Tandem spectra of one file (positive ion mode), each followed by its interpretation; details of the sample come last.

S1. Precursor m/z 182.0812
91.0547=20.1 C7H7+
119.0494=51.9 C8H7O+
122.0602=4.3
123.0443=6.2 C7H7O2+
126.0915=3.1
136.0758=100.0 C8H10NO+
147.0441=3.8 C9H7O2+
154.0863=23.6
164.0706=4.1
165.0546=8.5 C9H9O3+
182.0811=19.5 precursor
Interpretation: C9H11NO3, [M+H]+: Tyrosine or an isomer (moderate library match). NC(Cc1ccc(O)cc1)C(=O)O. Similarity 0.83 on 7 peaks. Elutes at 3.3 min.

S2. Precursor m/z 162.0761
70.0294=5.7 C3H4NO+
70.0658=10.0 C4H8N+
74.0607=8.0 C3H8NO+
75.0447=8.0 C3H7O2+
80.0501=4.8 C5H6N+
82.0657=77.9 C5H8N+
86.0606=100.0 C4H8NO+
87.0446=63.0 C4H7O2+
88.0398=75.5 C3H6NO2+
98.0605=28.1 C5H8NO+
100.0761=3.3
114.0553=5.9 C5H8NO2+
115.0392=3.2
116.0709=89.8 C5H10NO2+
120.0657=3.8
126.0551=18.3 C6H8NO2+
132.0656=10.3 C5H10NO3+
144.0656=44.6 C6H10NO3+
162.0766=25.7 precursor
Interpretation: Composition C6H12NO4+; not identified further. Class: Carboxylic acids and derivatives. Elutes at 3.3 min.

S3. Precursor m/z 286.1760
70.0659=37.5 C4H8N+
72.0815=27.9 C4H10N+
84.0814=5.9 C5H10N+
86.0970=100.0 C5H12N+
102.0556=3.2
112.0761=15.3 C6H10NO+
112.0872=5.8 C5H10N3+
116.0708=6.9 C5H10NO2+
128.1074=3.7
129.1028=5.8 C6H13N2O+
158.0928=3.4
175.0432=3.9
175.1077=23.0 C7H15N2O3+
175.1196=15.2
185.1650=33.3 C10H21N2O+
213.1597=15.1 C11H21N2O2+
217.1448=3.7
271.1767=6.2
Interpretation: Ion C13H24N3O4+, likely [M+H]+ of C13H23N3O4; structure open. Elutes at 3.3 min.

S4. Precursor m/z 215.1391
70.0659=25.7 C4H8N+
72.0815=54.1 C4H10N+
84.0451=3.1
116.0709=100.0 C5H10NO2+
130.0500=15.5 C5H8NO3+
173.0922=13.9 C7H13N2O3+
215.1388=12.1 precursor
Interpretation: Ion C10H19N2O3+, likely [M+H]+ of C10H18N2O3; structure open. Elutes at 3.4 min.

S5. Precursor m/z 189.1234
86.0969=100.0 C5H12N+
132.1020=50.4 C6H14NO2+
143.1179=31.1 C7H15N2O+
Interpretation: Ion C8H17N2O3+, likely [M+H]+ of C8H16N2O3; structure open. Class: Carboxylic acids and derivatives. Elutes at 3.4 min.
Candidates for C8H16N2O3 [M+H]+, with the chance of each: Gly-Ile, CCC(C)C(NC(=O)CN)C(=O)O: 0.16; Gly-Leu, CC(C)CC(NC(=O)CN)C(=O)O: 0.12; other: 0.72

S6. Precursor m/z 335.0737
81.0341=13.5 C5H5O+
85.0290=3.1
98.9846=100.0 H4O4P+
109.0287=17.3 C6H5O2+
127.0391=3.6
163.0601=5.2 C6H11O5+
173.0210=21.8 C3H10O6P+
261.0368=22.3 C6H14O9P+
335.0736=10.4 precursor
Interpretation: Ion C9H20O11P+, likely [M+H]+ of C9H19O11P; structure open. Elutes at 3.4 min.
Candidates for C9H19O11P [M+H]+, with the chance of each: Glycerylphosphoinositol, O=P(O)(OCC(O)CO)OC1C(O)C(O)C(O)C(O)C1O: 0.39; O=P(O)(OCC(O)CO)OC1OC(CO)C(O)C(O)C1O: 0.04; O=P(O)(OC(CO)CO)OC1C(O)C(O)C(O)C(O)C1O (in silico): 0.03; other: 0.54

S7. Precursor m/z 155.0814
70.0658=100.0 C4H8N+
72.0814=6.5 C4H10N+
79.0218=19.9
83.0132=3.9
83.0497=16.6 C5H7O+
85.0290=4.3 C4H5O2+
86.0970=48.8
87.0555=5.3 C3H7N2O+
97.0287=8.2 C5H5O2+
97.0653=5.2 C6H9O+
98.0601=4.5 C5H8NO+
98.9846=6.8
111.0444=51.8 C6H7O2+
111.0557=19.4 C5H7N2O+
111.0919=6.2 C6H11N2+
112.0396=5.7 C5H6NO2+
112.0760=4.3 C6H10NO+
114.0554=17.7 C5H8NO2+
115.0503=5.4 C4H7N2O2+
115.0869=99.2
116.0708=33.9 C5H10NO2+
129.1019=4.7
130.0503=15.4
139.0389=53.2
139.0501=14.4 C6H7N2O2+
139.0751=6.9
139.0867=8.2
140.0340=11.9
Interpretation: Composition C7H11N2O2+; not identified further. Elutes at 3.4 min.

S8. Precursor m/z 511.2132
84.0450=10.3 C4H6NO+
96.0448=8.8 C5H6NO+
98.0605=5.0 C5H8NO+
126.0551=28.2 C6H8NO2+
138.0550=100.0 C7H8NO2+
144.0656=14.4 C6H10NO3+
168.0655=23.2 C8H10NO3+
186.0761=20.5 C8H12NO4+
204.0867=39.5 C8H14NO5+
222.0970=3.1
276.1077=5.2 C11H18NO7+
Interpretation: Composition C20H35N2O13+; not identified further. Elutes at 3.5 min.

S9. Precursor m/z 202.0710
70.0658=6.4 C4H8N+
72.0450=26.3 C3H6NO+
80.0500=4.3 C5H6N+
81.0341=8.8 C5H5O+
84.0450=16.6 C4H6NO+
88.0398=11.3 C3H6NO2+
95.0131=5.9 C5H3O2+
96.0448=78.0 C5H6NO+
97.0288=14.5 C5H5O2+
98.0605=30.0 C5H8NO+
112.0396=38.6 C5H6NO2+
113.0236=37.2 C5H5O3+
114.0552=54.4 C5H8NO2+
124.0394=54.8 C6H6NO2+
125.0234=38.1 C6H5O3+
130.0498=8.4 C5H8NO3+
138.0550=13.4 C7H8NO2+
142.0499=100.0 C6H8NO3+
142.0859=4.4
143.0339=6.1 C6H7O4+
144.1021=4.3
156.0653=5.7 C7H10NO3+
156.1022=4.7
156.1382=22.9
160.0604=29.8 C6H10NO4+
178.9697=5.4
184.0608=8.9 C8H10NO4+
202.0708=11.3 precursor
Interpretation: Composition C8H12NO5+; not identified further. Elutes at 3.5 min.
Candidates, with the chance of each: CC(=O)NC1C(=O)OC(CO)C(O)C1O as [M+H-H2O]+: 0.29; CC(=O)NC1=CC(O)C(CO)OC1=O as [M+H]+: 0.12; CC(=O)NC1C2OCC(O2)C2OC12O as [M+H]+: 0.05; other: 0.54

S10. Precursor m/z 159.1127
70.0658=42.3 C4H8N+
96.0812=6.4 C6H10N+
113.0712=14.6 C5H9N2O+
113.1076=10.8 C6H13N2+
116.0708=12.7 C5H10NO2+
141.1022=4.9 C7H13N2O+
142.0863=100.0 C7H12NO2+
159.1128=17.5 precursor
Interpretation: Ion C7H15N2O2+, likely [M+H]+ of C7H14N2O2; structure open. Elutes at 3.5 min.
Candidates for C7H14N2O2 [M+H]+, with the chance of each: 1-(2-aminoethyl)pyrrolidine-2-carboxylic acid, NCCN1CCCC1C(=O)O: 0.22; other: 0.78

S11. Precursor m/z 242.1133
164.0819=67.7 C8H10N3O+
196.0628=5.4
210.0874=100.0 C9H12N3O3+
242.1143=39.8 precursor
Interpretation: Ion C10H16N3O4+, likely [M+H]+ of C10H15N3O4; structure open. Elutes at 3.5 min.

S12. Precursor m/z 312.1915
70.0659=100.0 C4H8N+
72.0814=19.2 C4H10N+
84.0450=4.8
84.0814=18.2
86.0969=9.2
95.0608=3.9
98.0606=5.2
110.0717=23.4
114.1028=3.7
116.0709=26.7 C5H10NO2+
120.0810=8.7
123.0922=5.3
129.1021=5.8
136.0757=4.6
137.1075=5.4
156.0774=4.1
165.0665=4.0
166.0605=6.9
169.1335=22.2 C9H17N2O+
175.1186=3.4
197.1283=41.3 C10H17N2O2+
213.1235=91.1 C10H17N2O3+
235.0293=3.6
266.1495=4.0
266.1864=4.5
270.8922=18.6
288.9027=4.1
312.1919=26.2 precursor
Interpretation: C15H25N3O4, [M+H]+: Val-pro-pro or an isomer (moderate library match). C(N)(C(=O)N1CCCC1C(=O)N1CCCC1C(=O)O)C(C)C. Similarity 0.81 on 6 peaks. Elutes at 3.6 min.

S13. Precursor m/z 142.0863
70.0658=8.8 C4H8N+
72.0451=6.8 C3H6NO+
80.0501=1.2
84.0450=4.0 C4H6NO+
86.0606=1.1
87.0082=1.2
96.0449=4.9 C5H6NO+
96.0812=4.0 C6H10N+
97.0289=1.5 C5H5O2+
100.9888=2.4
112.0397=1.1
114.0552=32.9 C5H8NO2+
114.0916=2.4 C6H12NO+
124.0395=3.8
124.0759=3.5 C7H10NO+
125.0234=1.3
142.0863=100.0 precursor
Interpretation: Composition C7H12NO2+; not identified further. Elutes at 3.6 min.

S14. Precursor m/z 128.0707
70.0658=3.6
71.0498=7.9 C4H7O+
82.0294=9.2 C4H4NO+
82.0657=12.1 C5H8N+
86.0606=100.0 C4H8NO+
100.0761=15.6 C5H10NO+
110.0320=4.8
128.0707=28.1 precursor
Interpretation: Composition C6H10NO2+; not identified further. Elutes at 3.6 min.

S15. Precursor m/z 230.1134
70.0658=37.5 C4H8N+
71.0498=2.5 C4H7O+
71.0691=9.2
90.0555=6.3 C3H8NO2+
97.0765=2.1 C5H9N2+
113.0713=4.6 C5H9N2O+
115.0869=8.4 C5H11N2O+
116.0708=1.3
139.0866=4.7 C7H11N2O+
141.0658=3.4 C6H9N2O2+
159.0764=9.7 C6H11N2O3+
184.1088=15.9 C8H14N3O2+
212.1035=4.4 C9H14N3O3+
230.1137=100.0 precursor
Interpretation: Composition C9H16N3O4+; not identified further. Class: Carboxylic acids and derivatives. Elutes at 3.6 min.

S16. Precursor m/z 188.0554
71.0498=29.7 C4H7O+
72.0451=6.3 C3H6NO+
87.0082=3.0
90.0555=12.6 C3H8NO2+
100.0761=7.5 C5H10NO+
102.0554=9.2 C4H8NO2+
114.0552=24.9 C5H8NO2+
124.0759=3.9
128.0708=100.0
142.0499=73.6 C6H8NO3+
142.0863=7.5
160.0968=4.9
170.0448=19.4 C7H8NO4+
170.0811=19.9
Interpretation: Composition C7H10NO5+; not identified further. Elutes at 3.6 min.
Candidates for C7H9NO5 [M+H]+, with the chance of each: Macpca, O=C(O)CC(=O)NC1(C(=O)O)CC1: 0.21; other: 0.79

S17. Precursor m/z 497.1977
84.0450=15.5 C4H6NO+
96.0448=8.2
98.0604=4.9 C5H8NO+
126.0551=38.8 C6H8NO2+
138.0549=100.0 C7H8NO2+
144.0655=15.3 C6H10NO3+
168.0655=23.6 C8H10NO3+
186.0760=21.0 C8H12NO4+
204.0866=45.7 C8H14NO5+ HexNAc oxonium
222.0971=3.8
276.1076=6.1 C11H18NO7+ (*C1C(CO)OC(O)C(NC(C)=O)C1OC(C)C(=O)O)
Interpretation: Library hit: (NAG)(NAM)-None; C19H32N2O13; [M+H]+; CC(=O)NC1C(OC2C(CO)OC(O)C(NC(C)=O)C2OC(C)C(=O)O)OC(CO)C(O)C1O. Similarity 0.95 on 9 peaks. Elutes at 3.6 min.

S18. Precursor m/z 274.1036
70.0658=25.3 C4H8N+
71.0499=3.1 C4H7O+
84.0450=3.4 C4H6NO+
84.0813=3.3 C5H10N+
86.0970=12.3 C5H12N+
88.0399=7.9 C3H6NO2+
97.0289=4.0 C5H5O2+
112.0872=2.3 C5H10N3+
113.0712=7.1 C5H9N2O+
114.0554=3.9 C5H8NO2+
115.0868=7.6 C5H11N2O+
116.0346=2.0 C4H6NO3+
126.0552=1.9 C6H8NO2+
130.0500=6.5 C5H8NO3+
134.0448=5.2 C4H8NO4+
141.0658=4.7 C6H9N2O2+
157.1336=8.6
158.0924=3.9 C6H12N3O2+
159.0764=10.8 C6H11N2O3+
183.0765=5.2 C8H11N2O3+
184.1081=2.7 C8H14N3O2+
185.1284=3.3
196.0734=4.3
214.0828=2.5 C8H12N3O4+
228.0980=7.0 C9H14N3O4+
238.0702=3.4
256.0947=3.1
274.1033=100.0 precursor
Interpretation: Best ion formula, uncertain: C10H16N3O6+. Elutes at 3.6 min.

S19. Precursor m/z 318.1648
70.0658=34.4 C4H8N+
72.0814=47.0 C4H10N+
84.0451=9.2 C4H6NO+
84.0813=11.5 C5H10N+
86.0970=100.0 C5H12N+
87.1002=10.3
110.0716=5.0 C5H8N3+
112.0760=11.3 C6H10NO+
120.0813=5.5 C8H10N+
129.1022=7.0 C6H13N2O+
130.0502=8.8 C5H8NO3+
130.0865=4.0
141.1021=3.8
143.1179=24.0 C7H15N2O+
144.1021=3.2
147.0763=5.3 C5H11N2O3+
147.1128=3.4
148.0603=16.3 C5H10NO4+
158.0925=15.0 C6H12N3O2+
171.1136=8.7 C8H15N2O2+
175.1077=4.3 C7H15N2O3+
185.1651=27.5 C10H21N2O+
187.1071=8.7 C8H15N2O3+
201.1240=3.8
205.0824=8.8 C7H13N2O5+
213.1600=11.4 C11H21N2O2+
217.1448=4.6 C11H21O4+
247.1118=7.0
Interpretation: Ion C13H24N3O6+, likely [M+H]+ of C13H23N3O6; structure open. Elutes at 3.6 min.

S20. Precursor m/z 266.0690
74.0243=19.8 C2H4NO2+
74.0607=3.7
75.0270=9.8
100.0397=5.7 C4H6NO2+
101.0237=17.1 C4H5O3+
102.0554=9.2 C4H8NO2+
110.0604=14.9 C6H8NO+
126.0552=14.0 C6H8NO2+
138.0550=50.0 C7H8NO2+
149.0267=8.2 C5H9O3S+
156.0655=80.1 C7H10NO3+
166.0532=18.0 C5H12NO3S+
184.0605=100.0 C8H10NO4+
202.0710=74.8 C8H12NO5+
248.0586=31.3 C9H14NO5S+
266.0661=4.9
Interpretation: Composition C9H16NO6S+; not identified further. Elutes at 3.7 min.

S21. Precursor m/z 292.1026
72.0450=14.1 C3H6NO+
84.0450=16.7 C4H6NO+
85.0289=54.0 C4H5O2+
86.0607=18.2 C4H8NO+
96.0448=28.2 C5H6NO+
97.0289=49.0 C5H5O2+
98.0605=15.1 C5H8NO+
102.0554=9.6 C4H8NO2+
112.0397=35.4 C5H6NO2+
113.0236=21.9 C5H5O3+
114.0553=55.9 C5H8NO2+
124.0394=22.0 C6H6NO2+
125.0236=26.5 C6H5O3+
132.0656=38.4 C5H10NO3+
142.0500=99.1 C6H8NO3+
156.0654=12.1 C7H10NO3+
157.0496=100.0 C7H9O4+
160.0605=54.3 C6H10NO4+
169.0495=51.8 C8H9O4+
174.0767=9.5 C7H12NO4+
184.0604=7.6 C8H10NO4+
187.0602=45.1 C8H11O5+
202.0711=70.3 C8H12NO5+
204.0867=11.7 C8H14NO5+
222.0972=19.9 C8H16NO6+
250.0921=66.2 C9H16NO7+
268.8907=28.0
292.1024=21.1 precursor
Interpretation: Composition C11H18NO8+; not identified further. Elutes at 3.7 min.

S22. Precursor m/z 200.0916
70.0658=100.0 C4H8N+
71.0691=5.9
84.0813=5.1 C5H10N+
85.0290=10.8 C4H5O2+
86.0970=3.1
112.0760=3.0
116.0710=84.5 C5H10NO2+
126.0749=3.5
126.0914=3.3
141.0659=4.6
154.0864=36.2 C8H12NO2+
154.1057=12.4
158.0811=3.2
176.9737=6.1
182.0810=3.4
182.1003=6.5
200.0916=26.2 precursor
Interpretation: Ion C9H14NO4+, likely [M+H]+ of C9H13NO4; structure open. Elutes at 3.8 min.
Candidates for C9H13NO4 [M+H]+, with the chance of each: 1-(3-oxobutanoyl)pyrrolidine-2-carboxylic acid, CC(=O)CC(=O)N1CCCC1C(=O)O (in silico): 0.14; 1-(4-oxobutanoyl)pyrrolidine-2-carboxylic acid, O=CCCC(=O)N1CCCC1C(=O)O: 0.06; (2-oxo-2-pyrrolidin-2-ylacetyl) propanoate, CCC(=O)OC(=O)C(=O)C1CCCN1: 0.06; other: 0.74

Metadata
Study design: Streptomyces clavuligerus wild type and strains overexpressing frr, rpsL or rpsL variants (K88E, L90K, R94G) were grown on solid media and extracted with methanol or ethyl acetate. Untargeted LC-MS/MS and molecular networking were used to find specialized metabolites, including ones from silent gene clusters.
This injection: run type: blank
Title: Streptomyces clavuligerus Lab
Accession: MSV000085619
